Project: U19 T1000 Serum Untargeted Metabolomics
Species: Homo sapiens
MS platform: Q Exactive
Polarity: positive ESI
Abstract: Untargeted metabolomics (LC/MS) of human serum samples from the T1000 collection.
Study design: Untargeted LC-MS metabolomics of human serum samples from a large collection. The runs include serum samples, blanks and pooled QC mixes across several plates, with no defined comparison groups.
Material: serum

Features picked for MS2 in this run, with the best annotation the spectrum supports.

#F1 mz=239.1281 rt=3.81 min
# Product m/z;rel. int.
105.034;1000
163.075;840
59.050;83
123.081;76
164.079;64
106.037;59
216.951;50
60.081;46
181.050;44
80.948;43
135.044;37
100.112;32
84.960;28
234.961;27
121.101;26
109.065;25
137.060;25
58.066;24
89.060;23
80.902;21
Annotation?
C13H19O4+; most likely C13H18O4 as [M+H]+. No structure assigned.
Annotated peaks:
- 59.050 = C3H7O+
- 105.034 = C7H5O+
- 123.081 = C8H11O+
- 163.075 = C10H11O2+ (C3H8O2 lost)
- 181.050 = C9H9O4+ (C4H10 lost)
Structure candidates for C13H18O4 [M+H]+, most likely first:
- 2-[2-(2-methoxyethoxy)ethoxy]-1-phenylethanone, COCCOCCOCC(=O)c1ccccc1, p=14%
- 1-(2-hydroxypropoxy)propan-2-yl benzoate, CC(O)COCC(C)OC(=O)c1ccccc1, p=9%
- not listed, p=77%

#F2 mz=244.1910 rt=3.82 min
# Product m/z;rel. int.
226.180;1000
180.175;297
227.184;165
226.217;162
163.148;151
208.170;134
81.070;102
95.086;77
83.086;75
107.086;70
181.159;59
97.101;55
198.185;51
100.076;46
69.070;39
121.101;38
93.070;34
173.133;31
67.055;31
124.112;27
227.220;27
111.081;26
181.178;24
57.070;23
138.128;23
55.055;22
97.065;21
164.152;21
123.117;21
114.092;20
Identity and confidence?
C13H26NO3+; most likely C13H25NO3 as [M+H]+. No structure assigned.
Annotated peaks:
- 81.070 = C6H9+
- 83.086 = C6H11+
- 95.086 = C7H11+
- 97.101 = C7H13+
- 100.076 = C5H10NO+
- 107.086 = C8H11+
- 163.148 = C12H19+ (CH7NO3 lost)
- 180.175 = C12H22N+ (CH2O2 + H2O lost)
- 181.159 = C12H21O+ (CH5NO2 lost)
- 198.185 = C12H24NO+ (CH2O2 lost)
- 208.170 = C13H22NO+ (2 H2O lost)
- 226.180 = C13H24NO2+ (H2O lost)
Structure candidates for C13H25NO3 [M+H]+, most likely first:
- 13-amino-13-oxotridecanoic acid, NC(=O)CCCCCCCCCCCC(=O)O (in silico), p=21%
- not listed, p=79%

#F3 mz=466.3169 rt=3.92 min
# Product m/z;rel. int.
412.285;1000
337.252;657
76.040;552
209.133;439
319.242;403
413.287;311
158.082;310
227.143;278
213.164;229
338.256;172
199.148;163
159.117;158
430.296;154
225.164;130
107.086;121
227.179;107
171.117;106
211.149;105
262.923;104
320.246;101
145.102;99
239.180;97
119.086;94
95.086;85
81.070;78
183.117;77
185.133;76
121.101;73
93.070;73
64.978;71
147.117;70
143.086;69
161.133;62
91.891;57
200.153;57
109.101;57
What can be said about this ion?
[M+H]+, C26H43NO6, CC(CCC(=O)NCC(=O)O)C1CCC2C3C(O)CC4CC(O)CCC4(C)C3CC(O)C12C, glycocholic acid [level 2].
Annotated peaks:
- 76.040 = C2H6NO2+
- 81.070 = C6H9+
- 93.070 = C7H9+
- 95.086 = C7H11+
- 107.086 = C8H11+
- 109.101 = C8H13+
- 119.086 = C9H11+
- 121.101 = C9H13+
- 143.086 = C11H11+
- 145.102 = C11H13+
- 147.117 = C11H15+
- 158.082 = C7H12NO3+ (piece *C(C)CCC(=O)NCC(=O)O)
- 159.117 = C12H15+
- 161.133 = C12H17+
- 171.117 = C13H15+
- 183.117 = C14H15+
- 185.133 = C14H17+
- 199.148 = C15H19+
- 209.133 = C16H17+
- 211.149 = C16H19+
- 213.164 = C16H21+
- 225.164 = C17H21+
- 227.143 = C16H19O+
- 227.179 = C17H23+
- 239.180 = C18H23+
- 319.242 = C24H31+
- 337.252 = C24H33O+
- 412.285 = C26H38NO3+ (3 H2O lost)
- 430.296 = C26H40NO4+ (2 H2O lost)

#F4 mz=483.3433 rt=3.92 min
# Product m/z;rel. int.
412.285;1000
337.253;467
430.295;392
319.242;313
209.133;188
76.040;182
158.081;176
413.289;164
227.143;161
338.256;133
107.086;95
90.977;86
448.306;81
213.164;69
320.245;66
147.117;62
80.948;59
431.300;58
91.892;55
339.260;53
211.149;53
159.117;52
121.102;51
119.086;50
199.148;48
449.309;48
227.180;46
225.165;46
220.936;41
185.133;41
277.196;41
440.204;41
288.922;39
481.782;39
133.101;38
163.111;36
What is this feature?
[M+NH4]+ of C26H43NO6. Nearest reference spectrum glycocholic acid, C1CC(O)CC2CC(O)C3C(CC(O)C4(C)C(C(C)CCC(=O)NCC(=O)O)CCC34)C12C; the fit is partial, so an isomer is as likely.
Annotated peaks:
- 76.040 = C2H6NO2+
- 107.086 = C8H11+
- 121.102 = C9H13+
- 133.101 = C10H13+
- 147.117 = C11H15+
- 158.081 = C7H12NO3+
- 159.117 = C12H15+
- 185.133 = C14H17+
- 199.148 = C15H19+
- 209.133 = C16H17+
- 211.149 = C16H19+
- 213.164 = C16H21+
- 225.165 = C17H21+
- 227.143 = C16H19O+
- 227.180 = C17H23+
- 319.242 = C24H31+
- 337.253 = C24H33O+
- 412.285 = C26H38NO3+ (H9NO3 lost)
- 430.295 = C26H40NO4+ (2 H2O + NH3 lost)

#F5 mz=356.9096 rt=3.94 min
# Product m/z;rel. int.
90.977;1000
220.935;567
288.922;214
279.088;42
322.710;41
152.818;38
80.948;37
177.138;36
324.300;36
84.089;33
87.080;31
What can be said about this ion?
Unassigned.

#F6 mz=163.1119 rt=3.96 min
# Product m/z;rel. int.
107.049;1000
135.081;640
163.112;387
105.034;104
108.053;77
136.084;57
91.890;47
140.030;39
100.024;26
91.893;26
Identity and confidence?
Composition C11H15O+; not identified further.
Annotated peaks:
- 105.034 = C7H5O+ (C4H10 lost)
- 107.049 = C7H7O+ (C4H8 lost)
- 135.081 = C9H11O+ (C2H4 lost)
- 163.112 = precursor
Structure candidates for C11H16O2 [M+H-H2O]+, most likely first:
- 1-(4-ethoxyphenyl)propan-1-ol, CCOc1ccc(C(O)CC)cc1, p=18%
- not listed, p=82%

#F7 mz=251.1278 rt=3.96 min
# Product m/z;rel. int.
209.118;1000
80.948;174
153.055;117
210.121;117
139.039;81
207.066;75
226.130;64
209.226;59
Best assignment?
Composition C14H19O4+; not identified further.
Annotated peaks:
- 139.039 = C7H7O3+
- 153.055 = C8H9O3+ (C6H10O lost)
- 207.066 = C11H11O4+ (C3H8 lost)
- 209.118 = C12H17O3+ (C2H2O lost)
Structure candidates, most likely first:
- CCCCCc1oc(CCC(=O)O)c(C(=O)O)c1C as [M+H-H2O]+, p=12%
- (7-methoxy-2,2-dimethyl-3,4-dihydrochromen-6-yl) acetate, COc1cc2c(cc1OC(C)=O)CCC(C)(C)O2 as [M+H]+, p=10%
- not listed, p=78%

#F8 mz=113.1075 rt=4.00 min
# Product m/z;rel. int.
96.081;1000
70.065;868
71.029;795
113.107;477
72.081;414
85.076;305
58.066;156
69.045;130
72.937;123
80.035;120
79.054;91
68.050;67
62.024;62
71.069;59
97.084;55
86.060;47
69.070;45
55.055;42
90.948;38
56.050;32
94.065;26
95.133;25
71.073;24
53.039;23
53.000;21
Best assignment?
Composition C6H13N2+; not identified further.
Annotated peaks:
- 55.055 = C4H7+ (C2H6N2 lost)
- 58.066 = C3H8N+ (C3H5N lost)
- 68.050 = C4H6N+ (C2H7N lost)
- 69.045 = C3H5N2+ (C3H8 lost)
- 69.070 = C5H9+ (CH4N2 lost)
- 70.065 = C4H8N+ (C2H5N lost)
- 72.081 = C4H10N+ (C2H3N lost)
- 85.076 = C4H9N2+ (C2H4 lost)
- 96.081 = C6H10N+ (NH3 lost)
- 113.107 = precursor

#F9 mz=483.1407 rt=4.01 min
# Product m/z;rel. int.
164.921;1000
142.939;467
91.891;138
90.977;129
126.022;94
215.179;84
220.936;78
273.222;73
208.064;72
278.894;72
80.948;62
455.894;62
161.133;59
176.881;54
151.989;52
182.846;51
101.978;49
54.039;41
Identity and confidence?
Unassigned.

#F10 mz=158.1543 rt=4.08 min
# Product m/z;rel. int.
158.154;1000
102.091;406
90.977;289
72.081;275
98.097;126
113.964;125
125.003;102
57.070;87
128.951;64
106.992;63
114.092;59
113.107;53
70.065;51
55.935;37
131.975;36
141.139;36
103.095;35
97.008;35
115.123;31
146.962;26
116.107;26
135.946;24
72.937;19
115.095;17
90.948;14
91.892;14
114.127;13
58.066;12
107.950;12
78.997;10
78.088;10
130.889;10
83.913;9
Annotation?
C9H20NO+; most likely C9H19NO as [M+H]+. No structure assigned.
Annotated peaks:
- 57.070 = C4H9+
- 70.065 = C4H8N+ (C5H12O lost)
- 72.081 = C4H10N+ (C5H10O lost)
- 98.097 = C6H12N+ (C3H8O lost)
- 102.091 = C5H12NO+ (C4H8 lost)
- 114.092 = C6H12NO+ (C3H8 lost)
- 116.107 = C6H14NO+ (C3H6 lost)
- 158.154 = precursor
Structure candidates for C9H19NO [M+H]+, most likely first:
- N-(2-methylpropyl)pentanamide, CCCCC(=O)NCC(C)C, p=11%
- 3-methyl-N-(2-methylpropyl)butanamide, CC(C)CNC(=O)CC(C)C, p=8%
- N,N-dibutylformamide, CCCCN(C=O)CCCC, p=4%
- not listed, p=77%

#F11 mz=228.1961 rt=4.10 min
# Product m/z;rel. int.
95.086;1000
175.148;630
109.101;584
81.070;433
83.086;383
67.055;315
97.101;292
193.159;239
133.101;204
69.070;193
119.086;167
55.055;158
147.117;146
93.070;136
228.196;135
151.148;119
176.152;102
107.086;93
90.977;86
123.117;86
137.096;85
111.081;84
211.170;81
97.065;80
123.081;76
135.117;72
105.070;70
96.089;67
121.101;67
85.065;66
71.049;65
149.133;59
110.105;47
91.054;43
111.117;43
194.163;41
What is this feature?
Composition C13H26NO2+; not identified further. Likely class: Fatty Acyls.
Annotated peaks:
- 55.055 = C4H7+
- 67.055 = C5H7+
- 69.070 = C5H9+
- 71.049 = C4H7O+
- 81.070 = C6H9+
- 83.086 = C6H11+
- 85.065 = C5H9O+
- 91.054 = C7H7+
- 93.070 = C7H9+
- 95.086 = C7H11+
- 97.065 = C6H9O+
- 97.101 = C7H13+
- 105.070 = C8H9+
- 107.086 = C8H11+
- 109.101 = C8H13+
- 111.081 = C7H11O+
- 111.117 = C8H15+
- 119.086 = C9H11+
- 121.101 = C9H13+
- 123.081 = C8H11O+
- 123.117 = C9H15+
- 133.101 = C10H13+ (C3H13NO2 lost)
- 135.117 = C10H15+ (C3H11NO2 lost)
- 147.117 = C11H15+ (C2H11NO2 lost)
- 149.133 = C11H17+ (C2H9NO2 lost)
- 151.148 = C11H19+ (C2H7NO2 lost)
- 175.148 = C13H19+ (2 H2O + NH3 lost)
- 193.159 = C13H21O+ (H2O + NH3 lost)
- 211.170 = C13H23O2+ (NH3 lost)
- 228.196 = precursor

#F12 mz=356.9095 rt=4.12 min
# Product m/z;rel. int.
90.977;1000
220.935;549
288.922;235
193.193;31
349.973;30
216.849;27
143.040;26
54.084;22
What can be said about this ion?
No annotation.

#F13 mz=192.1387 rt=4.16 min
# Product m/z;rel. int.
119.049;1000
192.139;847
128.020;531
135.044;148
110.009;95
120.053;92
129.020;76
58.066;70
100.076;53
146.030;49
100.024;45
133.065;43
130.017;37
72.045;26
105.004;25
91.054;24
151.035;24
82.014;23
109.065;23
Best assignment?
Composition C12H18NO+; not identified further. Likely class: Benzene and substituted derivatives.
Annotated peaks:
- 58.066 = C3H8N+
- 100.076 = C5H10NO+ (C7H8 lost)
- 119.049 = C8H7O+ (C4H11N lost)
- 133.065 = C9H9O+ (C3H9N lost)
- 192.139 = precursor

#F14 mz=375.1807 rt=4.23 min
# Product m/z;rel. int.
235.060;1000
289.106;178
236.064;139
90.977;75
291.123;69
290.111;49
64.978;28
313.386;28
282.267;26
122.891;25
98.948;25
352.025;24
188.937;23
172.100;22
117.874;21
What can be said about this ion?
Composition C21H27O6+; not identified further.
Annotated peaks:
- 235.060 = C12H11O5+
- 291.123 = C16H19O5+ (C5H8O lost)

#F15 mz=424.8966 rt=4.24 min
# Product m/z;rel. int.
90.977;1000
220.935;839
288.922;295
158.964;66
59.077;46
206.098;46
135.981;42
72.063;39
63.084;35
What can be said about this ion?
No annotation.

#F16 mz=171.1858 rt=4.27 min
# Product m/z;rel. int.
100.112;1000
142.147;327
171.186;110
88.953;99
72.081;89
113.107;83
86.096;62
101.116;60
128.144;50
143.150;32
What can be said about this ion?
C10H23N2+; most likely C10H22N2 as [M+H]+. No structure assigned.
Annotated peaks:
- 72.081 = C4H10N+ (C6H13N lost)
- 86.096 = C5H12N+ (C5H11N lost)
- 100.112 = C6H14N+ (C4H9N lost)
- 113.107 = C6H13N2+ (C4H10 lost)
- 128.144 = C8H18N+ (C2H5N lost)
- 171.186 = precursor
Structure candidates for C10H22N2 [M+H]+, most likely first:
- N,N,N',N'-tetraethylethene-1,2-diamine, CCN(C=CN(CC)CC)CC, p=17%
- not listed, p=83%

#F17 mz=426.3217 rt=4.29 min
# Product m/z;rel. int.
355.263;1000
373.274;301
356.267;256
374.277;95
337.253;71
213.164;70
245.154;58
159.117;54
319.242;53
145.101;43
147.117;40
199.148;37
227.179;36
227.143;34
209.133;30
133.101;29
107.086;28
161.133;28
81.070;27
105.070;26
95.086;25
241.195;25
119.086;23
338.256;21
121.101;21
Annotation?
C24H40O5, seen as [M+NH4]+. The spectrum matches cholic acid, CC(CCC(=O)O)C1CCC2C3C(O)CC4CC(O)CCC4(C)C3CC(O)C12C (MSI level 2). Belongs to Steroids and steroid derivatives.
Annotated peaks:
- 81.070 = C6H9+
- 95.086 = C7H11+
- 105.070 = C8H9+
- 107.086 = C8H11+
- 119.086 = C9H11+
- 121.101 = C9H13+
- 133.101 = C10H13+
- 145.101 = C11H13+
- 147.117 = C11H15+
- 159.117 = C12H15+
- 161.133 = C12H17+
- 199.148 = C15H19+
- 209.133 = C16H17+
- 213.164 = C16H21+
- 227.143 = C16H19O+
- 227.179 = C17H23+
- 337.253 = C24H33O+ (H11NO4 lost)
- 355.263 = C24H35O2+ (H9NO3 lost)
- 373.274 = C24H37O3+ (2 H2O + NH3 lost)

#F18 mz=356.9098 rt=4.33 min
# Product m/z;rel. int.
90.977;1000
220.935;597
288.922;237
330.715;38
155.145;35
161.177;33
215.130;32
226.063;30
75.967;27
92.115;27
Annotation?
Unknown.
